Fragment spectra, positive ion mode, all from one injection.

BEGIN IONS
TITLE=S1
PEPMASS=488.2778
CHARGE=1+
86.097 22 C5H12N+
104.107 89 C5H14NO+
125.000 9 C2H6O4P+
184.073 100 C5H15NO4P+
470.267 6 C24H41NO6P+ loss of H2O
488.278 12 C24H43NO7P+ (precursor)
END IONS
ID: Fragments are those of a lysophosphatidylcholine. Mass fits LPC 16:4, C24H42NO7P, as [M+H]+. RT = 510 s

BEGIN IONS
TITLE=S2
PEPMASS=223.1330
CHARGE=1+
79.054 17 C6H7+
91.054 9 C7H7+
93.070 25 C7H9+
105.070 17 C8H9+
107.049 14 C7H7O+
107.086 33 C8H11+
119.086 8 C9H11+
121.065 19 C8H9O+
121.101 42
131.086 98
135.117 9
145.101 80
149.096 100
163.112 48 C11H15O+ loss of C2H4O2
167.070 8 C9H11O3+ loss of C4H8
191.107 30 C12H15O2+ loss of CH4O
205.122 19 C13H17O2+ loss of H2O
223.133 28 C13H19O3+ (precursor)
END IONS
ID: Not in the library, but it fragments like Methyl jasmonate (CCC=CCC1C(=O)CCC1CC(=O)OC) offset by -2.0157 = -H2. (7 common, 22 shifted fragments) That gives C13H18O3 ([M+H]+). Most simply two fewer hydrogens (one more ring or double bond), position undetermined. The link is tentative. RT = 514 s

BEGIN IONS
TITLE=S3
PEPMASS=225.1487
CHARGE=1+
81.070 12 C6H9+
91.054 16 C7H7+
93.070 20 C7H9+
105.070 23 C8H9+
107.086 9 C8H11+
109.065 15 C7H9O+
119.086 11 C9H11+
133.101 92
147.117 81 C11H15+ loss of C2H6O3
151.076 9 C9H11O2+ loss of C4H10O
151.112 100 C10H15O+ loss of C3H6O2
165.128 17 C11H17O+ loss of C2H4O2
169.086 11 C9H13O3+ loss of C4H8
175.112 17 C12H15O+ loss of CH6O2
193.123 13 C12H17O2+ loss of CH4O
207.138 17 C13H19O2+ loss of H2O
207.174 41
225.148 15 C13H21O3+ (precursor)
END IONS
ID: Ion C13H21O3+, likely [M+H]+ of C13H20O3; structure open. RT = 512 s.
Candidates for C13H20O3 [M+H]+, with the chance of each: Methyl jasmonate, CCC=CCC1C(=O)CCC1CC(=O)OC (0.22); none of these (0.78)

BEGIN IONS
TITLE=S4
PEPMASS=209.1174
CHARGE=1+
79.054 14 C6H7+
91.054 10 C7H7+
93.070 20 C7H9+
105.070 15 C8H9+
107.049 7 C7H7O+
107.086 33 C8H11+
119.086 7 C9H11+ loss of C3H6O3
121.065 26 C8H9O+ loss of C4H8O2
121.101 21
131.086 90
135.081 13 C9H11O+ loss of C3H6O2
135.117 6 C10H15+ loss of C2H2O3
145.101 33
149.096 100
153.055 10 C8H9O3+ loss of C4H8
163.112 29 C11H15O+ loss of CH2O2
191.107 31 C12H15O2+ loss of H2O
209.117 44 C12H17O3+ (precursor)
END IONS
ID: Composition C12H17O3+; not identified further. RT = 496 s

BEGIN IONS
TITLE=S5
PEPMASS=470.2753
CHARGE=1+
93.070 18 C7H9+
107.086 16 C8H11+
109.065 16 C7H9O+
119.086 31 C9H11+
131.086 15
133.101 33
135.080 20 C9H11O+
147.080 18 C10H11O+
149.096 28
151.112 35 C10H15O+
155.070 16 C8H11O3+
161.096 20 C11H13O+
165.091 27 C10H13O2+
167.107 20 C10H15O2+
179.107 100 C11H15O2+
207.102 43 C12H15O3+
211.133 22 C12H19O3+
225.112 43 C12H17O4+
END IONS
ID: Ion C24H40NO8+, likely [M+NH4]+ of C24H36O8; structure open. RT = 520 s

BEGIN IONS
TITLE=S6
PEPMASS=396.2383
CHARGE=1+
121.101 13
133.101 6
145.101 5
159.117 14 C12H15+
161.133 6 C12H17+
201.127 8 C14H17O+
205.122 8 C13H17O2+
221.154 22 C14H21O2+
229.123 10
241.159 5
245.154 10 C16H21O2+
247.133 10 C15H19O3+
259.170 6 C17H23O2+
269.154 6 C18H21O2+
287.164 8 C18H23O3+
329.174 7 C20H25O4+ loss of CH9NO2
347.186 100 C20H27O5+ loss of CH7NO
361.201 9 C21H29O5+ loss of H2O + NH3
END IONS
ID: Ion C21H34NO6+, likely [M+NH4]+ of C21H30O6; structure open. RT = 508 s

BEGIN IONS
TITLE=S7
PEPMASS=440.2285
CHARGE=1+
93.070 21 C7H9+
95.049 18 C6H7O+
109.065 19 C7H9O+
131.086 18
133.101 46
147.117 23 C11H15+
149.096 21
151.076 29 C9H11O2+
151.112 100 C10H15O+
163.039 20 C9H7O3+
175.112 25 C12H15O+
193.122 50 C12H17O2+
195.065 50 C10H11O4+
199.060 21 C9H11O5+
345.170 19 C20H25O5+ loss of C2H9NO3
373.164 26 C21H25O6+ loss of CH9NO2
391.175 46 C21H27O7+ loss of CH7NO
405.186 31
END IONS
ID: Ion C22H34NO8+, likely [M+NH4]+ of C22H30O8; structure open. RT = 495 s

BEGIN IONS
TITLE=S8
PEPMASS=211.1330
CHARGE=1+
81.070 7 C6H9+
91.054 12 C7H7+
93.070 14 C7H9+
95.049 6 C6H7O+
105.070 13 C8H9+
107.086 7 C8H11+
109.065 12 C7H9O+
119.086 7 C9H11+ loss of C3H8O3
131.086 7
133.101 100
137.060 9 C8H9O2+ loss of C4H10O
147.117 24 C11H15+ loss of CH2O2 + H2O
151.076 5 C9H11O2+ loss of C3H8O
151.112 71 C10H15O+ loss of C2H4O2
155.070 18 C8H11O3+ loss of C4H8
175.112 11 C12H15O+ loss of 2 H2O
193.123 25 C12H17O2+ loss of H2O
211.132 17 C12H19O3+ (precursor)
END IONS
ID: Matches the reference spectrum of Jasmonic acid. Formula C12H18O3, ion [M+H]+, structure CCC=CCC1C(=O)CCC1CC(=O)O. Compound class: Fatty Acyls. RT = 495 s

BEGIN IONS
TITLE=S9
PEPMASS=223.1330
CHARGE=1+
79.054 10 C6H7+
91.054 10 C7H7+
93.070 18 C7H9+
105.070 14 C8H9+
107.086 20 C8H11+
119.086 12 C9H11+
121.065 17 C8H9O+
121.101 27
131.086 60
135.080 10
145.101 54
149.096 100
163.112 78 C11H15O+ loss of C2H4O2
167.070 11 C9H11O3+ loss of C4H8
191.107 39 C12H15O2+ loss of CH4O
205.123 14 C13H17O2+ loss of H2O
205.159 30
223.134 32 C13H19O3+ (precursor)
END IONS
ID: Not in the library, but it fragments like Methyl jasmonate (CCC=CCC1C(=O)CCC1CC(=O)OC) offset by -2.0157 = -H2. (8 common, 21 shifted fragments) Likely C13H18O3, observed as [M+H]+. Suggests two fewer hydrogens (one more ring or double bond). The link is tentative. RT = 507 s

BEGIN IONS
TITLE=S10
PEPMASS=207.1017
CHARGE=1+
91.054 12 C7H7+
93.070 3 C7H9+
105.070 14 C8H9+
107.086 4 C8H11+
119.086 20 C9H11+ loss of C3H4O3
129.070 4 C10H9+ loss of C2H6O3
133.101 23
143.086 10 C11H11+ loss of CH2O2 + H2O
147.081 38 C10H11O+ loss of C2H4O2
147.117 13
151.076 4 C9H11O2+ loss of C3H4O
161.096 17 C11H13O+ loss of CH2O2
165.055 5 C9H9O3+ loss of C3H6
165.091 7 C10H13O2+ loss of C2H2O
183.102 7
189.091 9 C12H13O2+ loss of H2O
189.128 4
207.102 100 C12H15O3+ (precursor)
END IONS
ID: Composition C12H15O3+; not identified further. RT = 510 s

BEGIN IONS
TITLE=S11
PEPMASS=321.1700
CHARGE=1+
95.049 57 C6H7O+
107.086 12 C8H11+
121.065 16 C8H9O+
131.086 21
145.101 15
187.076 12 C12H11O2+
191.107 18 C12H15O2+
209.117 11 C12H17O3+
243.138 39 C16H19O2+ loss of C2H6O3
247.097 25 C14H15O4+ loss of C4H10O
249.112 15 C14H17O4+ loss of C4H8O
257.154 11 C17H21O2+ loss of CH2O2 + H2O
261.149 13 C16H21O3+ loss of C2H4O2
275.165 11 C17H23O3+ loss of CH2O2
285.149 11 C18H21O3+ loss of 2 H2O
303.160 100 C18H23O4+ loss of H2O
303.195 11
321.170 26 C18H25O5+ (precursor)
END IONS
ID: Ion C18H25O5+, likely [M+H]+ of C18H24O5; structure open. RT = 502 s

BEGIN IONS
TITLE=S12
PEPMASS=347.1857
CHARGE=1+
93.070 19 C7H9+
107.086 21 C8H11+
121.101 52
133.101 24
135.081 19 C9H11O+
145.101 24
159.117 27 C12H15+
161.133 24 C12H17+
205.123 18 C13H17O2+
221.154 33 C14H21O2+
241.159 23 C17H21O+
245.154 20 C16H21O2+
269.155 24 C18H21O2+ loss of C2H6O3
287.165 31 C18H23O3+ loss of C2H4O2
301.181 23 C19H25O3+ loss of CH2O2
311.166 19
329.176 68 C20H25O4+ loss of H2O
347.186 100 C20H27O5+ (precursor)
END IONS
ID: Composition C20H27O5+; not identified further. RT = 509 s

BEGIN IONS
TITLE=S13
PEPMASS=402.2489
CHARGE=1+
83.049 53 C5H7O+
93.070 49 C7H9+
99.044 94 C5H7O2+
107.086 53 C8H11+
111.044 53 C6H7O2+
125.060 100 C7H9O2+
131.086 49
133.101 73
143.070 57 C7H11O3+
145.101 45
147.117 55 C11H15+
148.004 86
149.096 62
151.112 80 C10H15O+
161.096 46 C11H13O+
193.123 60 C12H17O2+
235.132 49
384.221 60
END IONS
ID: Ion C20H36NO7+, likely [M+NH4]+ of C20H32O7; structure open. RT = 501 s

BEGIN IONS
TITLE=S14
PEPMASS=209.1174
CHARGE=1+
79.054 27 C6H7+
91.054 9 C7H7+
93.070 35 C7H9+
105.070 16 C8H9+
107.049 8 C7H7O+
107.086 48 C8H11+
121.065 33 C8H9O+ loss of C4H8O2
121.101 26
131.086 90
135.081 10 C9H11O+ loss of C3H6O2
135.117 29 C10H15+ loss of C2H2O3
145.101 38
149.096 100
149.133 14
153.055 10 C8H9O3+ loss of C4H8
163.112 32 C11H15O+ loss of CH2O2
191.107 34 C12H15O2+ loss of H2O
209.117 49 C12H17O3+ (precursor)
END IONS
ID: Composition C12H17O3+; not identified further. RT = 504 s

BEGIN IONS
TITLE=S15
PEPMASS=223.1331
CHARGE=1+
91.054 14 C7H7+
93.070 27 C7H9+
105.070 19 C8H9+
107.049 15 C7H7O+
107.086 30 C8H11+
119.086 16 C9H11+
121.065 22 C8H9O+
121.101 42
131.086 94
135.117 20
145.101 100
147.081 18 C10H11O+ loss of C3H8O2
149.096 100
163.112 76 C11H15O+ loss of C2H4O2
191.107 47 C12H15O2+ loss of CH4O
205.123 25 C13H17O2+ loss of H2O
205.159 29
223.133 54 C13H19O3+ (precursor)
END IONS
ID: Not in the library, but it fragments like Methyl jasmonate (CCC=CCC1C(=O)CCC1CC(=O)OC) offset by -2.0157 = -H2. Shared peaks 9, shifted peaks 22. Ion C13H19O3+, neutral C13H18O3. Probably two fewer hydrogens (one more ring or double bond); the site is not known. Treat the relationship as a lead only. RT = 494 s

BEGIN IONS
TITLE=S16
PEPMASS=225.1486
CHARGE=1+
91.054 16 C7H7+
93.070 18 C7H9+
100.112 54
105.070 24 C8H9+
109.065 16 C7H9O+
119.086 10 C9H11+
133.101 95
143.118 12
147.117 79 C11H15+ loss of C2H6O3
151.076 10 C9H11O2+ loss of C4H10O
151.112 97 C10H15O+ loss of C3H6O2
165.091 13 C10H13O2+ loss of C3H8O
165.128 12 C11H17O+ loss of C2H4O2
167.107 11 C10H15O2+ loss of C3H6O
175.112 18 C12H15O+ loss of CH6O2
193.122 17 C12H17O2+ loss of CH4O
207.138 21 C13H19O2+ loss of H2O
225.149 100 C13H21O3+ (precursor)
END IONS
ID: Composition C13H21O3+; not identified further. RT = 506 s

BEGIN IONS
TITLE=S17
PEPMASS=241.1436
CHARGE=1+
79.054 11 C6H7+
93.070 14 C7H9+
105.070 13 C8H9+
107.049 11 C7H7O+
107.086 17 C8H11+
121.065 9 C8H9O+
121.101 31
131.086 100
135.117 9 C10H15+
145.101 97
147.081 17 C10H11O+ loss of C3H10O3
149.096 72
163.112 38 C11H15O+ loss of C2H6O3
173.096 14 C12H13O+ loss of CH8O3
191.107 39 C12H15O2+ loss of CH6O2
205.122 17 C13H17O2+ loss of 2 H2O
209.117 16 C12H17O3+ loss of CH4O
223.133 28 C13H19O3+ loss of H2O
END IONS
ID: Level 3: related to the [M+H]+ ion of 12-hydroxyjasmonic acid, O=C(O)CC1CCC(=O)C1CC=CCCO, with +CH2 (+14.0157 Da). 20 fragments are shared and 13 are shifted. That gives C13H20O4 ([M+H]+). Likely change: one more CH2 (methylated form or homolog). The link is tentative. RT = 499 s

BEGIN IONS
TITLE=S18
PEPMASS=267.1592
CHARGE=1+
99.044 18 C5H7O2+
119.086 10 C9H11+
121.101 10
123.044 17 C7H7O2+
133.101 12
147.117 11 C11H15+
161.133 11 C12H17+
165.091 10 C10H13O2+
175.112 40 C12H15O+ loss of C3H8O3
189.127 19 C13H17O+ loss of C2H6O3
193.123 12 C12H17O2+ loss of C3H6O2
203.143 15 C14H19O+ loss of CH2O2 + H2O
207.138 18 C13H19O2+ loss of C2H4O2
231.138 10 C15H19O2+ loss of 2 H2O
235.133 100 C14H19O3+ loss of CH4O
249.149 12 C15H21O3+ loss of H2O
253.144 13 C14H21O4+ loss of CH2
267.159 10 C15H23O4+ (precursor)
END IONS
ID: Composition C15H23O4+; not identified further. RT = 513 s

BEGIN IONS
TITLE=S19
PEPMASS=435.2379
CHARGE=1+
91.054 9 C7H7+
93.070 10 C7H9+
105.070 12 C8H9+
107.086 8 C8H11+
109.065 10 C7H9O+
119.086 21 C9H11+
121.065 9 C8H9O+
123.081 9 C8H11O+
131.086 9
133.101 23
147.081 24 C10H11O+
149.096 11
151.112 23 C10H15O+
161.096 10 C11H13O+
165.091 25 C10H13O2+
189.091 13 C12H13O2+
207.102 100 C12H15O3+
225.112 11 C12H17O4+
END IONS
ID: Composition C24H35O7+; not identified further. RT = 497 s

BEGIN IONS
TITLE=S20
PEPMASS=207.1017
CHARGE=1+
81.070 18 C6H9+
85.029 40 C4H5O2+
91.054 28 C7H7+
93.070 19 C7H9+
105.070 23 C8H9+
109.101 22 C8H13+ loss of C4H2O3
119.086 35 C9H11+ loss of C3H4O3
123.081 22 C8H11O+ loss of C4H4O2
123.117 36 C9H15+ loss of C3O3
133.101 35
147.081 63 C10H11O+ loss of C2H4O2
147.117 31
151.112 42 C10H15O+ loss of C2O2
161.096 23 C11H13O+ loss of CH2O2
165.055 38 C9H9O3+ loss of C3H6
165.128 21
189.128 18
207.102 100 C12H15O3+ (precursor)
END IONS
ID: Composition C12H15O3+; not identified further. RT = 498 s

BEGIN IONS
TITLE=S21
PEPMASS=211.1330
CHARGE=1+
81.070 8 C6H9+
91.054 11 C7H7+
93.070 14 C7H9+
105.070 13 C8H9+
107.086 8 C8H11+
109.065 13 C7H9O+
119.086 7 C9H11+ loss of C3H8O3
131.086 7
133.101 100
137.060 9 C8H9O2+ loss of C4H10O
147.117 23 C11H15+ loss of CH2O2 + H2O
151.112 77 C10H15O+ loss of C2H4O2
155.070 18 C8H11O3+ loss of C4H8
165.127 6 C11H17O+ loss of CH2O2
175.112 10 C12H15O+ loss of 2 H2O
179.107 7
193.123 24 C12H17O2+ loss of H2O
211.133 16 C12H19O3+ (precursor)
END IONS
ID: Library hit: Jasmonic acid; C12H18O3; [M+H]+; CCC=CCC1C(=O)CCC1CC(=O)O. Compound class: Lipids and lipid-like molecules > Fatty Acyls. RT = 511 s

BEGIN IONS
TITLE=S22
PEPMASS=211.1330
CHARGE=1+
81.070 17 C6H9+
91.054 12 C7H7+
93.070 14 C7H9+
95.049 5 C6H7O+
105.070 13 C8H9+
107.086 8 C8H11+
109.065 24 C7H9O+
119.086 7 C9H11+ loss of C3H8O3
131.086 7
133.101 100
137.060 10 C8H9O2+ loss of C4H10O
147.117 23 C11H15+ loss of CH2O2 + H2O
151.076 6 C9H11O2+ loss of C3H8O
151.112 71 C10H15O+ loss of C2H4O2
155.070 18 C8H11O3+ loss of C4H8
175.112 11 C12H15O+ loss of 2 H2O
193.122 24 C12H17O2+ loss of H2O
211.132 15 C12H19O3+ (precursor)
END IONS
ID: C12H18O3, seen as [M+H]+. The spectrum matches Jasmonic acid, CCC=CCC1C(=O)CCC1CC(=O)O (MSI level 2). (Lipids and lipid-like molecules > Fatty Acyls). RT = 501 s

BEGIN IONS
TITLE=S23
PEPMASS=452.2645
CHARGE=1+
105.070 7 C8H9+
116.071 7
119.086 9 C9H11+
122.097 5
133.101 9
147.081 15 C10H11O+
151.076 5 C9H11O2+
151.112 9 C10H15O+
161.096 8 C11H13O+
165.091 15 C10H13O2+
167.071 5 C9H11O3+
183.102 6 C10H15O3+
189.091 8 C12H13O2+
193.123 5 C12H17O2+
207.102 100 C12H15O3+
211.133 7 C12H19O3+
225.112 17 C12H17O4+
389.194 4
END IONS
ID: Ion C24H38NO7+, likely [M+NH4]+ of C24H34O7; structure open. RT = 504 s

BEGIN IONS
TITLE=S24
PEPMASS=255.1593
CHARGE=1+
95.086 6 C7H11+
107.086 5 C8H11+
109.101 18 C8H13+
125.096 5 C8H13O+
131.086 10
135.080 6 C9H11O+
137.096 7 C9H13O+
139.075 13 C8H11O2+
145.101 11
149.096 7
149.133 14 C11H17+
151.148 12 C11H19+
163.112 5 C11H15O+ loss of C3H8O3
167.143 8 C11H19O+ loss of C3H4O3
191.143 5 C13H19O+ loss of CH2O2 + H2O
195.138 100 C12H19O2+ loss of C2H4O2
223.133 7 C13H19O3+ loss of CH4O
255.160 9 C14H23O4+ (precursor)
END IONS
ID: Composition C14H23O4+; not identified further. RT = 501 s

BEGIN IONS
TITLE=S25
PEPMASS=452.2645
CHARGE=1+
105.070 5 C8H9+
109.065 4 C7H9O+
119.086 12 C9H11+
123.080 5 C8H11O+
133.101 13
147.081 14 C10H11O+
151.076 7 C9H11O2+
151.112 11 C10H15O+
161.096 7 C11H13O+
165.055 7 C9H9O3+
165.091 20 C10H13O2+
167.070 10 C9H11O3+
183.102 8 C10H15O3+
189.091 9 C12H13O2+
193.122 7 C12H17O2+
207.102 100 C12H15O3+
211.133 12 C12H19O3+
225.112 21 C12H17O4+
END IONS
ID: Ion C24H38NO7+, likely [M+NH4]+ of C24H34O7; structure open. RT = 498 s

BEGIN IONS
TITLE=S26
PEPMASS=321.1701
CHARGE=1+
93.070 13 C7H9+
105.070 13 C8H9+
107.086 30 C8H11+
119.086 12 C9H11+
121.101 18
131.086 62
145.101 41
149.096 31
163.112 34 C11H15O+
165.091 15 C10H13O2+
167.107 27 C10H15O2+
173.096 12 C12H13O+
191.107 100 C12H15O2+
209.117 89 C12H17O3+
243.139 15 C16H19O2+ loss of C2H6O3
261.149 13 C16H21O3+ loss of C2H4O2
303.159 18 C18H23O4+ loss of H2O
321.170 39 C18H25O5+ (precursor)
END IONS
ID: Composition C18H25O5+; not identified further. RT = 509 s

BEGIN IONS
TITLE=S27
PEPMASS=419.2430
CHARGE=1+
79.055 15 C6H7+
93.070 24 C7H9+
105.070 25 C8H9+
107.086 28 C8H11+
119.086 15 C9H11+
121.065 24 C8H9O+
121.101 20
131.086 91
133.101 21
145.101 32
149.096 100
151.076 20 C9H11O2+
151.112 15 C10H15O+
163.112 30 C11H15O+
167.107 43 C10H15O2+
191.107 45 C12H15O2+
193.122 17 C12H17O2+
209.117 91 C12H17O3+
END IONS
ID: Composition C24H35O6+; not identified further. RT = 512 s

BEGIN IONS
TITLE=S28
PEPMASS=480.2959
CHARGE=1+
105.070 53 C8H9+
109.065 45 C7H9O+
119.086 72 C9H11+
120.094 45 C9H12+•
127.039 100 C6H7O3+
131.086 44
133.101 58
137.060 53 C8H9O2+
147.081 42 C10H11O+
147.117 46 C11H15+
151.112 59 C10H15O+
155.071 62 C8H11O3+
197.081 76 C10H13O4+
199.012 54 C7H5NO6+•
207.101 43 C12H15O3+
215.092 46 C10H15O5+
413.098 42
445.223 72
END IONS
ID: Composition C26H42NO7+; not identified further. RT = 494 s

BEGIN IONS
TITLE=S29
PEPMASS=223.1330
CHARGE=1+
79.054 12 C6H7+
91.054 11 C7H7+
93.070 19 C7H9+
105.070 16 C8H9+
107.049 12 C7H7O+
107.086 17 C8H11+
119.086 10 C9H11+
121.065 12 C8H9O+
121.101 30
131.086 96
145.101 100
147.081 22 C10H11O+ loss of C3H8O2
149.096 89
163.112 47 C11H15O+ loss of C2H4O2
173.096 13 C12H13O+ loss of CH6O2
191.107 33 C12H15O2+ loss of CH4O
205.122 16 C13H17O2+ loss of H2O
223.133 38 C13H19O3+ (precursor)
END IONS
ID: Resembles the [M+H]+ spectrum of Methyl jasmonate (CCC=CCC1C(=O)CCC1CC(=O)OC, m/z 225.1485); the precursor differs by -H2. (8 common, 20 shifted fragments) Formula C13H18O3, [M+H]+. Reads as two fewer hydrogens (one more ring or double bond). The link is tentative. RT = 500 s

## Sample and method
Source given for the study: Ocean Environmental Samples
Mass spectrometer: Q Exactive
Method: Q Exactive
Setting: ocean, CCE P2107 cruise
Dataset: 220420 CCEP2107JA EnvMetabOrbi
Accession: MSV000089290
